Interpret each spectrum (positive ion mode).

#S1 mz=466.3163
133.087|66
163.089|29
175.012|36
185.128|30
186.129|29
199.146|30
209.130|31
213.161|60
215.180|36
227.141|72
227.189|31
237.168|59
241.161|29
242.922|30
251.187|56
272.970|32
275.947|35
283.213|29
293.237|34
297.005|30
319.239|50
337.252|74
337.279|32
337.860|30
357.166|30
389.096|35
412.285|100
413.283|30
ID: The ion is C26H44NO6+. Likely class: Steroids and steroid derivatives. Retention time: 271 s.
Peak formulas, by exact mass: 412.285: C26H38NO3+ (loss of 3 H2O); 337.252: C24H33O+; 319.239: C24H31+; 251.187: C12H27O5+; 241.161: C17H21O+; 237.168: C11H25O5+; 227.141: C16H19O+; 215.180: C16H23+; 209.130: C16H17+; 199.146: C15H19+; 186.129: C13H16N+

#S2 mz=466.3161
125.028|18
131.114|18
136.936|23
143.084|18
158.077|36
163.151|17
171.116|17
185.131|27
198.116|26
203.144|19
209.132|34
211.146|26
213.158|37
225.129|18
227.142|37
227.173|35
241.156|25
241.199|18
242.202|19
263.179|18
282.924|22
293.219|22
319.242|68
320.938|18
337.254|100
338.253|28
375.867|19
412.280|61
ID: The ion is C26H44NO6+. Likely class: Steroids and steroid derivatives. Retention time: 299 s.
Peak formulas, by exact mass: 338.253: C16H36NO6+; 337.254: C24H33O+; 319.242: C24H31+; 227.142: C16H19O+; 225.129: C16H17O+; 209.132: C16H17+; 203.144: C14H19O+; 185.131: C14H17+; 171.116: C13H15+; 143.084: C11H11+

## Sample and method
Mass spectrometer: maXis
This injection: material: scrape of organisms from ARMS plate; setting: coral reef ARMS plate
Study: Indonesian Coral Reef ARMS
MassIVE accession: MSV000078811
